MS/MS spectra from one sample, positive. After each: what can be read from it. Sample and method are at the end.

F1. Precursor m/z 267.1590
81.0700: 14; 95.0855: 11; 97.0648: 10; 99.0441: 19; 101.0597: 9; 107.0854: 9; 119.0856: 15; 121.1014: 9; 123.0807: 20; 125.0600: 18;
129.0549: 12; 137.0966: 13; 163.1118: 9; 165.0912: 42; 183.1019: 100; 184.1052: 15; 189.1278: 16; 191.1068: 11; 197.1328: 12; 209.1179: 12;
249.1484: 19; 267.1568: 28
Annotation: The ion is C15H23O4+. (p = 1.00). Retention 214 s.
Annotated peaks: 267.1568: C15H23O4+ precursor; 249.1484: C15H21O3+ (H2O lost); 209.1179: C12H17O3+ (C3H6O lost); 191.1068: C12H15O2+ (C3H8O2 lost); 189.1278: C13H17O+ (C2H6O3 lost); 183.1019: C10H15O3+ (C5H8O lost); 165.0912: C10H13O2+; 163.1118: C11H15O+; 137.0966: C9H13O+; 129.0549: C6H9O3+; 125.0600: C7H9O2+; 123.0807: C8H11O+; 121.1014: C9H13+; 119.0856: C9H11+; 107.0854: C8H11+; 101.0597: C5H9O2+; 99.0441: C5H7O2+; 97.0648: C6H9O+; 95.0855: C7H11+; 81.0700: C6H9+

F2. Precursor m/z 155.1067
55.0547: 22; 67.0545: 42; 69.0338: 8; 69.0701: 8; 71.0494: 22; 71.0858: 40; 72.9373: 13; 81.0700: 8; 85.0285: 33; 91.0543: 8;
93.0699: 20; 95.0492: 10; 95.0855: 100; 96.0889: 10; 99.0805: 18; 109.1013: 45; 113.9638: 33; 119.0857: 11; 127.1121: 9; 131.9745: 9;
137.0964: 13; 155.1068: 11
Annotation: The ion is C9H15O2+. (p = 1.00). Retention 217 s.
Annotated peaks: 155.1068: C9H15O2+ precursor; 137.0964: C9H13O+ (H2O lost); 127.1121: C8H15O+ (CO lost); 119.0857: C9H11+ (2 H2O lost); 109.1013: C8H13+ (CH2O2 lost); 99.0805: C6H11O+ (C3H4O lost); 95.0855: C7H11+ (C2H4O2 lost); 95.0492: C6H7O+ (C3H8O lost); 93.0699: C7H9+ (C2H6O2 lost); 91.0543: C7H7+ (C2H8O2 lost); 85.0285: C4H5O2+ (C5H10 lost); 81.0700: C6H9+ (C3H6O2 lost); 71.0858: C5H11+ (C4H4O2 lost); 71.0494: C4H7O+ (C5H8O lost); 69.0701: C5H9+ (C4H6O2 lost); 69.0338: C4H5O+ (C5H10O lost); 67.0545: C5H7+ (C4H8O2 lost); 55.0547: C4H7+

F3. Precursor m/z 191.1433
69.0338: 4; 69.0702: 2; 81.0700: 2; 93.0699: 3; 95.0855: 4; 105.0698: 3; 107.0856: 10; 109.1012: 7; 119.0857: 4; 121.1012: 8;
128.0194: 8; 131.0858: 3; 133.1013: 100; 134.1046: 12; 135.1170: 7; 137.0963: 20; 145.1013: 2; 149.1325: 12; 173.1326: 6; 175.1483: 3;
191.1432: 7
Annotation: The ion is C13H19O+. (p = 1.00). Retention 205 s.
Annotated peaks: 191.1432: C13H19O+ precursor; 173.1326: C13H17+ (H2O lost); 149.1325: C11H17+ (C2H2O lost); 137.0963: C9H13O+ (C4H6 lost); 135.1170: C10H15+ (C3H4O lost); 133.1013: C10H13+ (C3H6O lost); 121.1012: C9H13+ (C4H6O lost); 119.0857: C9H11+ (C4H8O lost); 109.1012: C8H13+ (C5H6O lost); 107.0856: C8H11+ (C5H8O lost); 95.0855: C7H11+ (C6H8O lost); 69.0338: C4H5O+

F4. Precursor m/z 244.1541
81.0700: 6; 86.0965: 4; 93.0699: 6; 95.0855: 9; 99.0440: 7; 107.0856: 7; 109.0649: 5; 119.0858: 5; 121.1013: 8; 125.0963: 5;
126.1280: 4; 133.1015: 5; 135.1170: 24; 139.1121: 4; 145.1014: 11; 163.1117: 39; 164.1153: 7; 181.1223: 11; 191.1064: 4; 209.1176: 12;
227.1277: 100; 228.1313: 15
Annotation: The ion is C12H22NO4+. (p = 1.00). Retention 214 s.
Annotated peaks: 227.1277: C12H19O4+ (NH3 lost); 209.1176: C12H17O3+ (H2O + NH3 lost); 181.1223: C11H17O2+ (CH5NO2 lost); 163.1117: C11H15O+ (CH7NO3 lost); 145.1014: C11H13+ (CH9NO4 lost); 135.1170: C10H15+; 133.1015: C10H13+; 125.0963: C8H13O+; 121.1013: C9H13+; 119.0858: C9H11+; 109.0649: C7H9O+; 107.0856: C8H11+; 99.0440: C5H7O2+; 95.0855: C7H11+; 93.0699: C7H9+; 81.0700: C6H9+

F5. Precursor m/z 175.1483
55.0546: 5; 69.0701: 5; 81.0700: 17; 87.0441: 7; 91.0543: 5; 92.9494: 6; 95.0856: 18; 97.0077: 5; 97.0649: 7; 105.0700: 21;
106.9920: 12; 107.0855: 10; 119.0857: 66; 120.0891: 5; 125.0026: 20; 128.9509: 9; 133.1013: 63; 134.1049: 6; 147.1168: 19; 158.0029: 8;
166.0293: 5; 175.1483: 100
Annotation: The ion is C13H19+. (p = 1.00). Retention 221 s.
Annotated peaks: 175.1483: C13H19+ precursor; 147.1168: C11H15+ (C2H4 lost); 133.1013: C10H13+ (C3H6 lost); 119.0857: C9H11+ (C4H8 lost); 107.0855: C8H11+ (C5H8 lost); 105.0700: C8H9+ (C5H10 lost); 95.0856: C7H11+ (C6H8 lost); 91.0543: C7H7+ (C6H12 lost); 81.0700: C6H9+ (C7H10 lost); 69.0701: C5H9+; 55.0546: C4H7+

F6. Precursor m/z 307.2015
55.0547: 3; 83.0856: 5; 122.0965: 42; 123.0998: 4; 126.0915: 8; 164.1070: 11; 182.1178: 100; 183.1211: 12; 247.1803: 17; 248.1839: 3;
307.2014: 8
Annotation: Best ion formula, uncertain: C17H27N2O3+. (p = 0.51). Retention 219 s.
Annotated peaks: 307.2014: C17H27N2O3+ precursor; 247.1803: C15H23N2O+ (C2H4O2 lost); 182.1178: C10H16NO2+; 164.1070: C10H14NO+; 126.0915: C7H12NO+; 122.0965: C8H12N+; 83.0856: C6H11+

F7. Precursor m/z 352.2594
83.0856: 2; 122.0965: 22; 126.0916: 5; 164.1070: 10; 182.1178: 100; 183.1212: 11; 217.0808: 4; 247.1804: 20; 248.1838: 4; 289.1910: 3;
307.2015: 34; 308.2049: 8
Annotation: Best ion formula, uncertain: C19H34N3O3+. (p = 0.82). Retention 220 s.
Annotated peaks: 307.2015: C17H27N2O3+ (C2H7N lost); 247.1804: C15H23N2O+; 182.1178: C10H16NO2+; 164.1070: C10H14NO+; 126.0916: C7H12NO+; 122.0965: C8H12N+

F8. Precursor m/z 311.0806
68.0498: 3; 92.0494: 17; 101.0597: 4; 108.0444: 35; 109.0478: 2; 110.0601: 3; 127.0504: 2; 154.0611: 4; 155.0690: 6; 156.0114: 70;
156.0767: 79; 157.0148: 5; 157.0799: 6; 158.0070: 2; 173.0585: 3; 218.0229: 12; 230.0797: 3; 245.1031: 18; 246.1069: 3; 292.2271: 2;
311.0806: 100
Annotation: [M+H]+, C12H14N4O4S, COc1cc(NS(=O)(=O)c2ccc(N)cc2)nc(OC)n1, Sulfadimethoxine [level 2] Ambiguous: Sulfadoxine (COc1ncnc(NS(=O)(=O)c2ccc(N)cc2)c1OC) fits too. Class: Benzenoids / Benzene and substituted derivatives. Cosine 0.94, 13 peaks. Retention 203 s.
Annotated peaks: 311.0806: C12H15N4O4S+ precursor; 245.1031: C12H13N4O2+ (H2O2S lost); 218.0229: C6H8N3O4S+ (C6H7N lost); 156.0767: C6H10N3O2+; 156.0114: C6H6NO2S+; 154.0611: C6H8N3O2+; 127.0504: C5H7N2O2+; 110.0601: C6H8NO+; 108.0444: C6H6NO+; 92.0494: C6H6N+

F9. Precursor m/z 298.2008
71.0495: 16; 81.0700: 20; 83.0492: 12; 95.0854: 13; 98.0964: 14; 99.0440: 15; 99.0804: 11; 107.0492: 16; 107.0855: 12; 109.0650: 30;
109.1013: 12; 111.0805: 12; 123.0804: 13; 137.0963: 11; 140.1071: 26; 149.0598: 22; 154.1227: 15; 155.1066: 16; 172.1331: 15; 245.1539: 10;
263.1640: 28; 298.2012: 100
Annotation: The ion is C16H28NO4+. (p = 0.95). Retention 215 s.
Annotated peaks: 298.2012: C16H28NO4+ precursor; 263.1640: C16H23O3+ (H2O + NH3 lost); 245.1539: C16H21O2+ (2 H2O + NH3 lost); 172.1331: C9H18NO2+; 155.1066: C9H15O2+; 154.1227: C9H16NO+; 149.0598: C9H9O2+; 140.1071: C8H14NO+; 137.0963: C9H13O+; 123.0804: C8H11O+; 111.0805: C7H11O+; 109.1013: C8H13+; 109.0650: C7H9O+; 107.0855: C8H11+; 107.0492: C7H7O+; 99.0804: C6H11O+; 99.0440: C5H7O2+; 98.0964: C6H12N+; 95.0854: C7H11+; 83.0492: C5H7O+; 81.0700: C6H9+; 71.0495: C4H7O+

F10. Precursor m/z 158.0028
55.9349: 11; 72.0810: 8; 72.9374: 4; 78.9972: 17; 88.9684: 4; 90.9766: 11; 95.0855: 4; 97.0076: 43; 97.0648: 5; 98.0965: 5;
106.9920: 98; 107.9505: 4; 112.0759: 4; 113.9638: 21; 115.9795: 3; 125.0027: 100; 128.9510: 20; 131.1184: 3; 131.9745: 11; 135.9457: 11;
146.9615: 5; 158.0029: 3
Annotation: No annotation. Retention 214 s.

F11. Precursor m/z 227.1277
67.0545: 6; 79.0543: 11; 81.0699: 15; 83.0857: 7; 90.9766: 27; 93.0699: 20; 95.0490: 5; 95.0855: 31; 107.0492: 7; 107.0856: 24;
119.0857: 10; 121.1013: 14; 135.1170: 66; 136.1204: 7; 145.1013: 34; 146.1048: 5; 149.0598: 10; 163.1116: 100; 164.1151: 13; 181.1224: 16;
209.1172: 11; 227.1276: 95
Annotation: The ion is C12H19O4+. (p = 1.00). Retention 211 s.
Annotated peaks: 227.1276: C12H19O4+ precursor; 209.1172: C12H17O3+ (H2O lost); 181.1224: C11H17O2+ (CH2O2 lost); 163.1116: C11H15O+ (CH2O2 + H2O lost); 149.0598: C9H9O2+ (C3H10O2 lost); 145.1013: C11H13+ (CH6O4 lost); 135.1170: C10H15+ (C2H4O4 lost); 121.1013: C9H13+; 119.0857: C9H11+; 107.0856: C8H11+; 107.0492: C7H7O+; 95.0855: C7H11+; 95.0490: C6H7O+; 93.0699: C7H9+; 83.0857: C6H11+; 81.0699: C6H9+; 79.0543: C6H7+; 67.0545: C5H7+

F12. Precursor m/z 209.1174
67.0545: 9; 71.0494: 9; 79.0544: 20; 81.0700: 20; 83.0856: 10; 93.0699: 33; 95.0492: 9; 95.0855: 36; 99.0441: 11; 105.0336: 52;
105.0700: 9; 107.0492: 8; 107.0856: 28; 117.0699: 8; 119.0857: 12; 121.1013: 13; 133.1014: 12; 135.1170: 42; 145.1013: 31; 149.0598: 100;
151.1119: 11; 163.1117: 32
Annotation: The ion is C12H17O3+. (p = 1.00). Retention 212 s.
Annotated peaks: 163.1117: C11H15O+ (CH2O2 lost); 151.1119: C10H15O+ (C2H2O2 lost); 149.0598: C9H9O2+ (C3H8O lost); 145.1013: C11H13+ (CH2O2 + H2O lost); 135.1170: C10H15+ (C2H2O3 lost); 133.1014: C10H13+ (C2H4O3 lost); 121.1013: C9H13+ (C3H4O3 lost); 119.0857: C9H11+ (C3H6O3 lost); 117.0699: C9H9+ (C3H8O3 lost); 107.0856: C8H11+; 107.0492: C7H7O+; 105.0700: C8H9+; 105.0336: C7H5O+; 99.0441: C5H7O2+; 95.0855: C7H11+; 95.0492: C6H7O+; 93.0699: C7H9+; 83.0856: C6H11+; 81.0700: C6H9+; 79.0544: C6H7+; 71.0494: C4H7O+; 67.0545: C5H7+

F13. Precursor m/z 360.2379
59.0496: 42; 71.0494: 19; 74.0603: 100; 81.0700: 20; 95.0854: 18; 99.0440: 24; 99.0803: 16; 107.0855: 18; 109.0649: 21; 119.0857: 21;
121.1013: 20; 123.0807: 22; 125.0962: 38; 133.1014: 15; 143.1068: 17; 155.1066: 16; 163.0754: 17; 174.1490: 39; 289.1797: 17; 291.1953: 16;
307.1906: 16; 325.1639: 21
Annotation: The ion is C18H34NO6+. (p = 0.98). Retention 202 s.
Annotated peaks: 307.1906: C18H27O4+ (2 H2O + NH3 lost); 289.1797: C18H25O3+ (H9NO3 lost); 174.1490: C9H20NO2+; 163.0754: C10H11O2+; 155.1066: C9H15O2+; 143.1068: C8H15O2+; 133.1014: C10H13+; 125.0962: C8H13O+; 123.0807: C8H11O+; 121.1013: C9H13+; 119.0857: C9H11+; 109.0649: C7H9O+; 107.0855: C8H11+; 99.0803: C6H11O+; 99.0440: C5H7O2+; 95.0854: C7H11+; 81.0700: C6H9+; 71.0494: C4H7O+; 59.0496: C3H7O+

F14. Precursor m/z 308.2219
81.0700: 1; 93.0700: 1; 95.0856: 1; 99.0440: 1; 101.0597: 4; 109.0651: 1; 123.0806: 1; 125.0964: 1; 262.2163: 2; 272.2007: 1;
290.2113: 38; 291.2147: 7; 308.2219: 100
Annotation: The ion is C18H30NO3+. (p = 1.00). Retention 209 s.
Annotated peaks: 308.2219: C18H30NO3+ precursor; 290.2113: C18H28NO2+ (H2O lost); 262.2163: C17H28NO+ (CH2O2 lost); 101.0597: C5H9O2+

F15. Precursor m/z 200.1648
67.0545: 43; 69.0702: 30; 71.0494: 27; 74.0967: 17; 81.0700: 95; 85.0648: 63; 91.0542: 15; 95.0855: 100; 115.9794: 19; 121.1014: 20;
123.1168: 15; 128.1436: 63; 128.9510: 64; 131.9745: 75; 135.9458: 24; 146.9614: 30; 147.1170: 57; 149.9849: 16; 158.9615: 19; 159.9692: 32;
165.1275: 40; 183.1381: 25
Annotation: The ion is C11H22NO2+. (p = 0.96). Retention 210 s.
Annotated peaks: 183.1381: C11H19O2+ (NH3 lost); 165.1275: C11H17O+ (H2O + NH3 lost); 147.1170: C11H15+ (2 H2O + NH3 lost); 123.1168: C9H15+ (C2H7NO2 lost); 121.1014: C9H13+ (C2H9NO2 lost); 95.0855: C7H11+; 91.0542: C7H7+; 85.0648: C5H9O+; 81.0700: C6H9+; 71.0494: C4H7O+; 69.0702: C5H9+; 67.0545: C5H7+

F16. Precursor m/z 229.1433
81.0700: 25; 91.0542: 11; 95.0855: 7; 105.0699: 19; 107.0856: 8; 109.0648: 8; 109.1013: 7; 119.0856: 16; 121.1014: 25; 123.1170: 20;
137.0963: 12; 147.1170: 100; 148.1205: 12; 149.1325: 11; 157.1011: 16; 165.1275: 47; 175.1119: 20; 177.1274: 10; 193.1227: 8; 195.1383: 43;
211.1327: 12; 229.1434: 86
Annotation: C12H20O4, [M+H]+: FA 12:2;O2 or an isomer (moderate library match). Belongs to fatty acid. Retention 218 s.
Annotated peaks: 229.1434: C12H21O4+ precursor; 193.1227: C12H17O2+ (2 H2O lost); 175.1119: C12H15O+ (3 H2O lost); 165.1275: C11H17O+ (CH2O2 + H2O lost); 157.1011: C12H13+ (H8O4 lost); 147.1170: C11H15+ (CH6O4 lost); 123.1170: C9H15+; 121.1014: C9H13+; 119.0856: C9H11+; 109.1013: C8H13+; 109.0648: C7H9O+; 107.0856: C8H11+; 105.0699: C8H9+; 95.0855: C7H11+; 91.0542: C7H7+; 81.0700: C6H9+

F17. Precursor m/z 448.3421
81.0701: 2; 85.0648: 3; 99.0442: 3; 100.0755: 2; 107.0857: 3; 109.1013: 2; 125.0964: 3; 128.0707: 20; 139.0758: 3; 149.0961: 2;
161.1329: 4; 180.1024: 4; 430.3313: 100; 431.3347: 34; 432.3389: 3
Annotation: The ion is C27H46NO4+. Likely class: Steroids and steroid derivatives. (p = 1.00). Retention 204 s.
Annotated peaks: 430.3313: C27H44NO3+ (H2O lost); 128.0707: C6H10NO2+

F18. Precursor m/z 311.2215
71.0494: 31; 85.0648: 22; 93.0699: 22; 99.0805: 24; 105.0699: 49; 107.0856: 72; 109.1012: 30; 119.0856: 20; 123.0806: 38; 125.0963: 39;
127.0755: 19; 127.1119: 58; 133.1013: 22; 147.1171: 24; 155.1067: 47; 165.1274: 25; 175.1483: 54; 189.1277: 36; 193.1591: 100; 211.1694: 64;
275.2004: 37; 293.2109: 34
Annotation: The ion is C18H31O4+. (p = 1.00). Retention 209 s.
Annotated peaks: 293.2109: C18H29O3+ (H2O lost); 275.2004: C18H27O2+ (2 H2O lost); 211.1694: C13H23O2+; 193.1591: C13H21O+; 175.1483: C13H19+; 165.1274: C11H17O+; 155.1067: C9H15O2+; 147.1171: C11H15+; 133.1013: C10H13+; 127.1119: C8H15O+; 127.0755: C7H11O2+; 125.0963: C8H13O+; 123.0806: C8H11O+; 119.0856: C9H11+; 109.1012: C8H13+; 107.0856: C8H11+; 105.0699: C8H9+; 99.0805: C6H11O+; 93.0699: C7H9+; 85.0648: C5H9O+; 71.0494: C4H7O+

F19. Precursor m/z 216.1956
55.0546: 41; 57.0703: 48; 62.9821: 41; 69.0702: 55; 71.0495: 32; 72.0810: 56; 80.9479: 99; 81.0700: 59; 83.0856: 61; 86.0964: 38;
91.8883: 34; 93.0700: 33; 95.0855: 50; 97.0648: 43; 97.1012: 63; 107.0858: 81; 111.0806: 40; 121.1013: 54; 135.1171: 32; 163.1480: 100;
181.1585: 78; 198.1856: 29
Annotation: The ion is C12H26NO2+. (p = 1.00). Retention 216 s.
Ranked candidates for C12H25NO2 [M+H]+: 12-hydroxydodecanamide, NC(=O)CCCCCCCCCCCO 15%; 3-hydroxydodecanamide, CCCCCCCCCC(O)CC(N)=O 7%; something else 78%
Annotated peaks: 198.1856: C12H24NO+ (H2O lost); 181.1585: C12H21O+ (H2O + NH3 lost); 163.1480: C12H19+ (2 H2O + NH3 lost); 135.1171: C10H15+ (C2H11NO2 lost); 121.1013: C9H13+ (C3H13NO2 lost); 111.0806: C7H11O+; 107.0858: C8H11+; 97.1012: C7H13+; 97.0648: C6H9O+; 95.0855: C7H11+; 93.0700: C7H9+; 86.0964: C5H12N+; 83.0856: C6H11+; 81.0700: C6H9+; 72.0810: C4H10N+; 71.0495: C4H7O+; 69.0702: C5H9+; 57.0703: C4H9+; 55.0546: C4H7+

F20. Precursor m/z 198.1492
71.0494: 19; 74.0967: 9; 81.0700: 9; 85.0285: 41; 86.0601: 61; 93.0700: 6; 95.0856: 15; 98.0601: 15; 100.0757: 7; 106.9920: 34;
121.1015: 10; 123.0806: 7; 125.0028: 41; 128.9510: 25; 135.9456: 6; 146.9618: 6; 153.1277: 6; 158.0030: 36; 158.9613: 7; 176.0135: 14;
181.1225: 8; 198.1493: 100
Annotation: The ion is C11H20NO2+. (p = 0.99). Retention 213 s.
Annotated peaks: 198.1493: C11H20NO2+ precursor; 181.1225: C11H17O2+ (NH3 lost); 153.1277: C10H17O+ (CH3NO lost); 123.0806: C8H11O+ (C3H9NO lost); 121.1015: C9H13+ (C2H7NO2 lost); 100.0757: C5H10NO+ (C6H10O lost); 98.0601: C5H8NO+; 95.0856: C7H11+; 93.0700: C7H9+; 86.0601: C4H8NO+; 85.0285: C4H5O2+; 81.0700: C6H9+; 74.0967: C4H12N+; 71.0494: C4H7O+

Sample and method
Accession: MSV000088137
